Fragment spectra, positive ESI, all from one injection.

spec = Spectrum(title="F1", precMz=297.1487, precursorCharge="1+", peak_list=[(81.0699, 7, "C6H9+"), (83.0491, 13, "C5H7O+"), (107.0855, 7, "C8H11+"), (119.0856, 7, "C9H11+"), (131.0856, 8, "C10H11+"), (139.0390, 35, "C7H7O3+"), (143.0856, 45, "C11H11+"), (157.1012, 7, "C12H13+"), (167.0704, 9, "C9H11O3+"), (185.0963, 7, "C13H13O+"), (237.1274, 8, "C17H17O+ (loss of C2H4O2)"), (238.1351, 8, "C17H18O+•"), (262.2531, 8), (297.1486, 100, "precursor")])
Interpretation: Ion formula C19H21O3+; adduct and structure open. It comes off at 5.2 min.

spec = Spectrum(title="F2", precMz=623.3793, precursorCharge="1+", peak_list=[(81.0700, 16, "C6H9+"), (83.0856, 19, "C6H11+"), (85.0285, 24, "C4H5O2+"), (95.0856, 18, "C7H11+"), (111.0805, 96, "C7H11O+"), (145.0497, 18, "C6H9O4+"), (163.0602, 53, "C6H11O5+"), (283.1700, 15, "C19H23O2+"), (285.1851, 100, "C19H25O2+"), (315.2321, 18, "C21H31O2+"), (325.2163, 58, "C22H29O2+"), (343.2269, 81, "C22H31O3+"), (407.2946, 23), (425.3054, 43, "C28H41O3+")])
Interpretation: Ion C34H55O10+, likely [M+H]+ of C34H54O10; structure open. Class: Steroids and steroid derivatives. It comes off at 4.9 min.

spec = Spectrum(title="F3", precMz=242.2115, precursorCharge="1+", peak_list=[(57.0702, 11, "C4H9+"), (58.0654, 39, "C3H8N+"), (69.0700, 15, "C5H9+"), (73.0649, 15, "C4H9O+"), (83.0855, 55, "C6H11+"), (95.0856, 21, "C7H11+"), (97.0648, 13, "C6H9O+"), (97.1012, 10, "C7H13+"), (107.0855, 10, "C8H11+"), (109.1012, 10, "C8H13+"), (111.0805, 16, "C7H11O+"), (149.1325, 17, "C11H17+ (loss of C3H11NO2)"), (167.1431, 100, "C11H19O+ (loss of C3H9NO)"), (242.2115, 35, "precursor")])
Interpretation: Ion C14H28NO2+, likely [M+H]+ of C14H27NO2; structure open. It comes off at 5.3 min.

spec = Spectrum(title="F4", precMz=609.3632, precursorCharge="1+", peak_list=[(69.0701, 15, "C5H9+"), (85.0285, 48, "C4H5O2+"), (127.0391, 20, "C6H7O3+"), (161.0962, 24, "C11H13O+"), (173.0962, 21, "C12H13O+"), (191.1068, 71, "C12H15O2+"), (225.1638, 45, "C17H21+"), (249.1641, 24, "C19H21+"), (267.1745, 48, "C19H23O+"), (285.1850, 92, "C19H25O2+"), (303.1956, 22, "C19H27O3+"), (429.2994, 17, "C27H41O4+"), (447.3104, 100, "C27H43O5+"), (448.3139, 14)])
Interpretation: Ion C33H53O10+, likely [M+H]+ of C33H52O10; structure open. It comes off at 4.8 min.

spec = Spectrum(title="F5", precMz=519.3318, precursorCharge="1+", peak_list=[(109.1013, 17, "C8H13+"), (111.0806, 39, "C7H11O+"), (137.0963, 49, "C9H13O+"), (155.1067, 100, "C9H15O2+"), (269.1541, 12, "C18H21O2+"), (347.2222, 20, "C21H31O4+"), (371.2220, 20, "C23H31O4+"), (383.2221, 22), (401.2322, 57, "C24H33O5+"), (419.2429, 87, "C24H35O6+"), (420.2462, 12), (483.3109, 43, "C30H43O5+ (loss of 2 H2O)"), (501.3222, 38, "C30H45O6+ (loss of H2O)"), (519.3348, 51, "precursor")])
Interpretation: Ion formula C30H47O7+; adduct and structure open. It comes off at 5.0 min.

spec = Spectrum(title="F6", precMz=184.1697, precursorCharge="1+", peak_list=[(57.0702, 5, "C4H9+"), (58.0654, 4, "C3H8N+"), (69.0700, 12, "C5H9+"), (71.0856, 6, "C5H11+"), (83.0855, 11, "C6H11+"), (86.0600, 28, "C4H8NO+ (loss of C7H14)"), (97.1012, 7, "C7H13+ (loss of C4H9NO)"), (110.0965, 6, "C7H12N+ (loss of C4H10O)"), (111.0805, 5, "C7H11O+ (loss of C4H11N)"), (114.0914, 6, "C6H12NO+ (loss of C5H10)"), (125.0598, 3), (139.0754, 4), (166.1590, 4, "C11H20N+ (loss of H2O)"), (184.1697, 100, "precursor")])
Interpretation: Ion C11H22NO+, likely [M+H]+ of C11H21NO; structure open. It comes off at 5.3 min.

spec = Spectrum(title="F7", precMz=485.3257, precursorCharge="1+", peak_list=[(69.0336, 5, "C4H5O+"), (71.0856, 23, "C5H11+"), (109.1012, 16, "C8H13+"), (121.1012, 44), (139.1118, 100, "C9H15O+"), (140.1151, 5), (323.2365, 5, "C23H31O+"), (455.3156, 20, "C29H43O4+ (loss of CH2O)"), (485.3264, 70, "precursor")])
Interpretation: Ion formula C30H45O5+; adduct and structure open. It comes off at 5.2 min.

spec = Spectrum(title="F8", precMz=345.2537, precursorCharge="1+", peak_list=[(83.0856, 2, "C6H11+"), (86.0601, 3, "C4H8NO+"), (97.1012, 4, "C7H13+"), (104.0706, 2, "C4H10NO2+"), (149.1075, 2, "C9H13N2+"), (161.1072, 1, "C10H13N2+"), (174.1152, 13, "C11H14N2+•"), (231.1856, 4, "C15H23N2+"), (244.1935, 12, "C16H24N2+•"), (245.2011, 16, "C16H25N2+"), (246.2048, 1), (274.1676, 8, "C16H22N2O2+•"), (330.2303, 2, "C20H30N2O2+•"), (345.2534, 100, "precursor")])
Interpretation: Ion C21H33N2O2+, likely [M+H]+ of C21H32N2O2; structure open. It comes off at 5.1 min.

spec = Spectrum(title="F9", precMz=297.2064, precursorCharge="1+", peak_list=[(69.0700, 7, "C5H9+"), (81.0700, 6, "C6H9+"), (95.0856, 10, "C7H11+"), (109.1013, 8, "C8H13+"), (111.0806, 6, "C7H11O+"), (137.1326, 7, "C10H17+"), (139.0755, 14, "C8H11O2+"), (167.0704, 100, "C9H11O3+"), (168.0740, 6), (169.0861, 8, "C9H13O3+"), (237.1482, 13, "C14H21O3+ (loss of C3H8O)"), (255.1593, 52, "C14H23O4+ (loss of C3H6)"), (279.1957, 93, "C17H27O3+ (loss of H2O)"), (280.1990, 10)])
Interpretation: Ion formula C17H29O4+; adduct and structure open. It comes off at 4.9 min.

spec = Spectrum(title="F10", precMz=302.2325, precursorCharge="1+", peak_list=[(57.0702, 39, "C4H9+"), (69.0700, 11, "C5H9+"), (71.0856, 36, "C5H11+"), (84.0444, 20, "C4H6NO+"), (85.1012, 37, "C6H13+"), (95.0856, 26, "C7H11+"), (102.0550, 59, "C4H8NO2+"), (109.1012, 30, "C8H13+"), (120.0656, 100, "C4H10NO3+"), (123.1168, 12), (165.1638, 48, "C12H21+"), (240.2322, 22), (284.2221, 29, "C16H30NO3+ (loss of H2O)"), (302.2322, 43, "precursor")])
Interpretation: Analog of FA 14:1 amide of threonine; mass difference -26.0157, -C2H2. Formula C16H31NO4, [M+H]+. The link is tentative. It comes off at 5.3 min.

spec = Spectrum(title="F11", precMz=925.6028, precursorCharge="1+", peak_list=[(161.0961, 10, "C11H13O+"), (173.0961, 9, "C12H13O+"), (191.1068, 37, "C12H15O2+"), (203.1067, 9, "C13H15O2+"), (225.1638, 24, "C17H21+"), (249.1640, 15, "C19H21+"), (267.1744, 35, "C19H23O+"), (285.1849, 63, "C19H25O2+"), (303.1954, 17, "C19H27O3+"), (387.2528, 13, "C24H35O4+"), (445.2949, 65, "C27H41O5+"), (446.2983, 10), (463.3054, 100, "C27H43O6+"), (464.3086, 16)])
Interpretation: Ion formula C54H85O12+; adduct and structure open. Class: Steroids and steroid derivatives. It comes off at 5.4 min.

spec = Spectrum(title="F12", precMz=355.2597, precursorCharge="1+", peak_list=[(69.0700, 11, "C5H9+"), (73.0649, 10, "C4H9O+"), (83.0856, 40, "C6H11+"), (86.0601, 11, "C4H8NO+"), (95.0856, 18, "C7H11+"), (97.0649, 10, "C6H9O+"), (105.0336, 19, "C7H5O+"), (107.0856, 10, "C8H11+"), (111.0805, 11, "C7H11O+"), (149.1326, 13, "C11H17+"), (167.1431, 74, "C11H19O+"), (171.1129, 100, "C8H15N2O2+"), (172.0969, 27, "C8H14NO3+"), (355.2602, 60, "precursor")])
Interpretation: Ion formula C19H35N2O4+; adduct and structure open. Class: Carboxylic acids and derivatives. It comes off at 5.1 min.

spec = Spectrum(title="F13", precMz=467.3159, precursorCharge="1+", peak_list=[(69.0336, 6, "C4H5O+"), (71.0856, 24, "C5H11+"), (109.1013, 13, "C8H13+"), (121.1012, 39), (139.1118, 100, "C9H15O+"), (140.1152, 5), (329.2112, 15, "C21H29O3+"), (397.2373, 7, "C25H33O4+ (loss of C5H10)"), (437.3051, 20, "C29H41O3+ (loss of CH2O)"), (467.3162, 64, "precursor")])
Interpretation: Ion formula C30H43O4+; adduct and structure open. It comes off at 5.1 min.

spec = Spectrum(title="F14", precMz=503.3365, precursorCharge="1+", peak_list=[(69.0336, 4, "C4H5O+"), (71.0856, 19, "C5H11+"), (109.1013, 13, "C8H13+"), (121.1012, 37), (139.1118, 100, "C9H15O+"), (140.1151, 6), (323.2364, 4, "C23H31O+"), (385.2369, 12, "C24H33O4+"), (403.2477, 21, "C24H35O5+"), (415.2483, 4, "C25H35O5+ (loss of C5H12O)"), (455.3156, 23, "C29H43O4+ (loss of CH4O2)"), (467.3152, 4, "C30H43O4+ (loss of 2 H2O)"), (485.3272, 74, "C30H45O5+ (loss of H2O)"), (486.3315, 13)])
Interpretation: Ion formula C30H47O6+; adduct and structure open. It comes off at 5.4 min.

spec = Spectrum(title="F15", precMz=539.4056, precursorCharge="1+", peak_list=[(57.0702, 7, "C4H9+"), (69.0700, 7, "C5H9+"), (73.0648, 7, "C4H9O+"), (83.0855, 31, "C6H11+"), (86.0601, 24, "C4H8NO+"), (95.0855, 14, "C7H11+"), (97.1012, 6, "C7H13+"), (107.0855, 6, "C8H11+"), (109.1013, 6, "C8H13+"), (111.0805, 9, "C7H11O+"), (149.1325, 12, "C11H17+"), (167.1431, 93, "C11H19O+"), (270.2065, 100, "C15H28NO3+"), (271.2095, 7)])
Interpretation: Ion formula C30H55N2O6+; adduct and structure open. It comes off at 5.4 min.

spec = Spectrum(title="F16", precMz=669.3604, precursorCharge="1+", peak_list=[(109.1013, 1, "C8H13+"), (121.1012, 2), (139.1118, 2, "C9H15O+"), (203.0527, 6, "C6H12NaO6+"), (324.2143, 3), (367.2348, 3), (395.2125, 1), (418.2838, 2, "C27H39NaO2+•"), (489.2976, 4, "C30H42NaO4+"), (490.3015, 1), (491.3132, 18, "C30H44NaO4+"), (492.3166, 3), (507.3074, 1, "C30H44NaO5+"), (669.3602, 100, "precursor")])
Interpretation: Ion C36H54NaO10+, likely [M+Na]+ of C36H54O10; structure open. It comes off at 5.1 min.
Possible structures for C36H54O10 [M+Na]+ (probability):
  16% CC1=CCC(C(C)C2CCC3(C)C4CCC5C(C)(C(=O)O)C(OC6OC(CO)C(O)C(O)C6O)CCC56CC46CCC23C)OC1=O
  84% something else

spec = Spectrum(title="F17", precMz=238.1800, precursorCharge="1+", peak_list=[(57.0702, 8, "C4H9+"), (69.0700, 8, "C5H9+"), (73.0649, 9, "C4H9O+"), (83.0856, 33, "C6H11+"), (95.0856, 13, "C7H11+"), (97.0649, 7, "C6H9O+"), (97.1012, 5, "C7H13+"), (107.0856, 6, "C8H11+"), (109.1012, 6, "C8H13+"), (111.0805, 8, "C7H11O+"), (123.1169, 5), (149.1326, 12, "C11H17+ (loss of C3H7NO2)"), (167.1431, 100, "C11H19O+ (loss of C3H5NO)"), (238.1803, 36, "precursor")])
Interpretation: Ion formula C14H24NO2+; adduct and structure open. It comes off at 5.3 min.

spec = Spectrum(title="F18", precMz=220.1698, precursorCharge="1+", peak_list=[(71.0856, 12, "C5H11+"), (99.0805, 10, "C6H11O+"), (105.0700, 97, "C8H9+"), (106.0733, 4), (122.0965, 100, "C8H12N+ (loss of C6H10O)"), (123.0999, 4), (149.1325, 5, "C11H17+ (loss of C3H5NO)"), (220.1696, 51, "precursor")])
Interpretation: Ion C14H22NO+, likely [M+H]+ of C14H21NO; structure open. Class: Fatty Acyls. It comes off at 5.2 min.
Possible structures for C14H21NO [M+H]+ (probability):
  13% 3-methyl-N-(2-phenylethyl)pentanamide, CCC(C)CC(=O)NCCc1ccccc1
  9% Phenylethylamide 219.2, CCCCCC(=O)NCCc1ccccc1
  78% something else

spec = Spectrum(title="F19", precMz=325.1072, precursorCharge="1+", peak_list=[(91.0542, 7, "C7H7+"), (105.0336, 18, "C7H5O+"), (121.1013, 8), (135.1169, 8), (147.1169, 7), (161.0598, 8, "C10H9O2+"), (177.1639, 16), (189.0548, 21, "C11H9O3+"), (191.0857, 14, "C15H11+"), (219.0806, 11, "C16H11O+"), (251.1068, 13, "C17H15O2+ (loss of C2H2O3)"), (279.1017, 100, "C18H15O3+ (loss of CH2O2)"), (280.1052, 10), (325.1075, 9, "precursor")])
Interpretation: Ion formula C19H17O5+; adduct and structure open. It comes off at 4.8 min.

spec = Spectrum(title="F20", precMz=281.2112, precursorCharge="1+", peak_list=[(67.0544, 35, "C5H7+"), (69.0700, 46, "C5H9+"), (81.0699, 57, "C6H9+"), (83.0856, 42, "C6H11+"), (93.0700, 28, "C7H9+"), (95.0856, 81, "C7H11+"), (97.1012, 45, "C7H13+"), (107.0855, 46, "C8H11+"), (109.1012, 100, "C8H13+"), (119.0855, 31, "C9H11+"), (121.1012, 44), (123.1168, 28), (147.1169, 30, "C11H15+"), (163.1481, 42, "C12H19+")])
Interpretation: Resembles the [M+H-H2O]+ spectrum of FA 18:2;O (m/z 279.2319); the precursor differs by +O -CH2. Ion formula C17H29O3+. The link is tentative. It comes off at 5.3 min.

spec = Spectrum(title="F21", precMz=242.1752, precursorCharge="1+", peak_list=[(69.0700, 53, "C5H9+"), (76.0394, 35, "C2H6NO2+"), (81.0700, 12, "C6H9+"), (83.0856, 57, "C6H11+"), (95.0856, 24, "C7H11+"), (97.1013, 12, "C7H13+"), (107.0856, 13, "C8H11+"), (109.1013, 16, "C8H13+"), (111.0805, 70, "C7H11O+"), (126.0915, 23, "C7H12NO+"), (139.1119, 23), (149.1326, 21, "C11H17+ (loss of C2H7NO3)"), (167.1432, 60, "C11H19O+ (loss of C2H5NO2)"), (242.1753, 100, "precursor")])
Interpretation: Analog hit: 3-hydroxydecanoyl glycine | CCCCCCCC(O)CC(=O)NCC(=O)O | [M+H-H2O]+ | delta +14.0157 | +CH2. Ion formula C13H24NO3+. Treat the relationship as a lead only. It comes off at 5.1 min.

spec = Spectrum(title="F22", precMz=261.1521, precursorCharge="1+", peak_list=[(69.0700, 20, "C5H9+"), (81.0700, 49, "C6H9+"), (83.0856, 26, "C6H11+"), (95.0856, 73, "C7H11+"), (105.0700, 29, "C8H9+"), (113.0962, 33, "C7H13O+"), (119.0856, 36, "C9H11+"), (133.1013, 24, "C10H13+"), (135.1169, 32, "C10H15+"), (137.1326, 29, "C10H17+"), (141.0911, 31, "C8H13O2+"), (161.1326, 100, "C12H17+"), (179.1432, 56, "C12H19O+ (loss of CH6O2S)"), (261.1513, 22, "precursor")])
Interpretation: Precursor ion composition C13H25O3S+; no structure assigned. It comes off at 4.7 min.

spec = Spectrum(title="F23", precMz=486.2126, precursorCharge="1+", peak_list=[(85.0285, 17, "C4H5O2+"), (127.0391, 8, "C6H7O3+"), (145.0497, 7, "C6H9O4+"), (163.0603, 5, "C6H11O5+"), (260.0833, 24, "C18H12O2+•"), (275.1069, 100, "C19H15O2+"), (276.1102, 11), (292.1095, 63, "C19H16O3+•"), (293.1129, 7), (307.1329, 86, "C20H19O3+"), (308.1364, 12)])
Interpretation: Ion C26H32NO8+, likely [M+NH4]+ of C26H28O8; structure open. Class: Benzene and substituted derivatives. It comes off at 4.9 min.
Possible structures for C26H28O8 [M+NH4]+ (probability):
  14% Cucurbitarin C, COc1cc(-c2ccccc2)c(OC2OC(CO)C(O)C(O)C2O)c(OC)c1-c1ccccc1
  86% something else

spec = Spectrum(title="F24", precMz=605.3693, precursorCharge="1+", peak_list=[(81.0700, 49, "C6H9+"), (83.0856, 34, "C6H11+"), (85.0285, 46, "C4H5O2+"), (95.0856, 46, "C7H11+"), (107.0857, 25, "C8H11+"), (109.1013, 27, "C8H13+"), (121.1013, 24), (123.1169, 100), (191.1067, 23, "C12H15O2+"), (267.1747, 31, "C19H23O+"), (285.1850, 33, "C19H25O2+"), (407.2945, 58, "C28H39O2+"), (425.3059, 88, "C28H41O3+"), (443.3168, 36, "C28H43O4+")])
Interpretation: Ion formula C34H53O9+; adduct and structure open. It comes off at 4.9 min.

spec = Spectrum(title="F25", precMz=313.2130, precursorCharge="1+", peak_list=[(57.0702, 9, "C4H9+"), (69.0700, 11, "C5H9+"), (73.0648, 10, "C4H9O+"), (83.0856, 41, "C6H11+"), (95.0856, 16, "C7H11+"), (97.0649, 9, "C6H9O+"), (107.0856, 8, "C8H11+"), (109.1013, 8, "C8H13+"), (111.0805, 11, "C7H11O+"), (149.1326, 13, "C11H17+"), (167.1431, 80, "C11H19O+"), (238.1803, 100, "C14H24NO2+ (loss of C2H5NO2)"), (239.1836, 9), (313.2129, 15, "precursor")])
Interpretation: Ion formula C16H29N2O4+; adduct and structure open. Class: Carboxylic acids and derivatives. It comes off at 4.8 min.

spec = Spectrum(title="F26", precMz=377.2419, precursorCharge="1+", peak_list=[(69.0701, 2, "C5H9+"), (70.0653, 5, "C4H8N+"), (81.0699, 3, "C6H9+"), (83.0857, 2, "C6H11+"), (86.0602, 3, "C4H8NO+"), (93.0700, 2, "C7H9+"), (95.0857, 3, "C7H11+"), (109.1014, 2, "C8H13+"), (153.0549, 4, "C8H9O3+"), (154.0588, 2), (228.1383, 3), (332.1863, 3), (359.2289, 2), (377.2411, 100, "precursor")])
Interpretation: Ion formula C19H34N2NaO4+; adduct and structure open. Another ion of the same compound would help confirm this. It comes off at 5.1 min.

spec = Spectrum(title="F27", precMz=327.2279, precursorCharge="1+", peak_list=[(57.0702, 7, "C4H9+"), (69.0700, 13, "C5H9+"), (83.0855, 17, "C6H11+"), (87.0805, 9, "C5H11O+"), (95.0856, 16, "C7H11+"), (97.0649, 7, "C6H9O+"), (97.1012, 31, "C7H13+"), (111.0805, 9, "C7H11O+"), (121.1012, 9), (163.1481, 11, "C12H19+"), (181.1588, 65, "C12H21O+"), (252.1959, 100, "C15H26NO2+ (loss of C2H5NO2)"), (253.1992, 12), (327.2282, 14, "precursor")])
Interpretation: Ion formula C17H31N2O4+; adduct and structure open. It comes off at 5.2 min.

spec = Spectrum(title="F28", precMz=511.3741, precursorCharge="1+", peak_list=[(57.0702, 6, "C4H9+"), (69.0700, 6, "C5H9+"), (73.0648, 6, "C4H9O+"), (83.0855, 28, "C6H11+"), (95.0855, 10, "C7H11+"), (111.0805, 6, "C7H11O+"), (123.1167, 6), (149.1326, 11, "C11H17+"), (167.1431, 100, "C11H19O+"), (168.1464, 6), (238.1804, 9, "C14H24NO2+"), (256.1908, 90, "C14H26NO3+"), (257.1943, 7), (333.2424, 7, "C21H33O3+")])
Interpretation: Ion formula C28H51N2O6+; adduct and structure open. It comes off at 5.3 min.

spec = Spectrum(title="F29", precMz=501.3213, precursorCharge="1+", peak_list=[(67.0544, 6, "C5H7+"), (81.0700, 4, "C6H9+"), (95.0856, 5, "C7H11+"), (107.0856, 10, "C8H11+"), (109.1013, 13, "C8H13+"), (111.0805, 4, "C7H11O+"), (119.0857, 4, "C9H11+"), (121.1012, 5), (137.0962, 100, "C9H13O+"), (138.0996, 5), (139.1118, 7, "C9H15O+"), (465.2995, 5, "C30H41O4+ (loss of 2 H2O)"), (483.3113, 14, "C30H43O5+ (loss of H2O)"), (501.3237, 53, "precursor")])
Interpretation: Ion formula C30H45O6+; adduct and structure open. It comes off at 4.8 min.

spec = Spectrum(title="F30", precMz=491.1680, precursorCharge="1+", peak_list=[(69.0700, 1, "C5H9+"), (81.0700, 1, "C6H9+"), (95.0855, 1, "C7H11+"), (109.1013, 1, "C8H13+"), (123.1169, 1), (185.0423, 5, "C6H10NaO5+"), (313.0836, 9, "C19H14NaO3+"), (314.0890, 2), (328.1072, 13, "C20H17NaO3+•"), (329.1143, 12, "C20H18NaO3+"), (330.1187, 1), (395.1021, 1), (473.2875, 1), (491.1681, 100, "precursor")])
Interpretation: Ion C26H28NaO8+, likely [M+Na]+ of C26H28O8; structure open. It comes off at 4.9 min.
Possible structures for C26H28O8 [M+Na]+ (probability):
  21% Cucurbitarin C, COc1cc(-c2ccccc2)c(OC2OC(CO)C(O)C(O)C2O)c(OC)c1-c1ccccc1
  79% something else

spec = Spectrum(title="F31", precMz=296.2213, precursorCharge="1+", peak_list=[(69.0700, 28, "C5H9+"), (71.0857, 29, "C5H11+"), (90.0551, 44, "C3H8NO2+"), (95.0856, 50, "C7H11+"), (97.1013, 50, "C7H13+"), (109.1013, 100, "C8H13+"), (123.1169, 30), (165.0912, 34, "C10H13O2+"), (167.0704, 36, "C9H11O3+"), (180.1020, 39, "C10H14NO2+"), (278.1759, 45), (278.2130, 31), (279.1958, 30, "C17H27O3+ (loss of NH3)"), (296.2224, 87, "precursor")])
Interpretation: Ion formula C17H30NO3+; adduct and structure open. It comes off at 5.0 min.

spec = Spectrum(title="F32", precMz=555.4622, precursorCharge="1+", peak_list=[(81.0700, 63, "C6H9+"), (95.0857, 94, "C7H11+"), (107.0857, 49, "C8H11+"), (109.1014, 93, "C8H13+"), (121.1013, 100), (123.1171, 49), (127.1119, 57, "C8H15O+"), (135.1171, 75, "C10H15+"), (149.1327, 68, "C11H17+"), (153.1276, 62, "C10H17O+"), (163.1483, 48, "C12H19+"), (189.1640, 55, "C14H21+"), (465.4096, 57, "C33H53O+ (loss of H10O5)"), (483.4206, 94, "C33H55O2+ (loss of H8O4)")])
Interpretation: C33H63O6+ fits the precursor and fragments; [M+H]+ of C33H62O6. Structure not assigned. It comes off at 4.9 min.

spec = Spectrum(title="F33", precMz=316.2484, precursorCharge="1+", peak_list=[(69.0700, 39, "C5H9+"), (83.0856, 27, "C6H11+"), (86.0601, 92, "C4H8NO+"), (95.0856, 18, "C7H11+"), (97.1013, 18, "C7H13+"), (104.0707, 53, "C4H10NO2+"), (111.0805, 32, "C7H11O+"), (121.1012, 18), (130.0500, 20, "C5H8NO3+"), (173.1327, 14, "C13H17+"), (177.1638, 14), (195.1746, 19, "C13H23O+"), (201.1640, 18, "C15H21+"), (298.2378, 100, "C17H32NO3+ (loss of H2O)")])
Interpretation: Ion formula C17H34NO4+; adduct and structure open. It comes off at 5.4 min.

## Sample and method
Sample origin: Alternaria
Mass spectrometer: Q Exactive
Extract: ethyl acetate
Time: 3 weeks
Method: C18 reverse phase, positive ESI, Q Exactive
Material: fungal culture extract
Title: Chemical and Genetic Fungal Diversity
Tags: LCMS, ALTERNARIA
Accession: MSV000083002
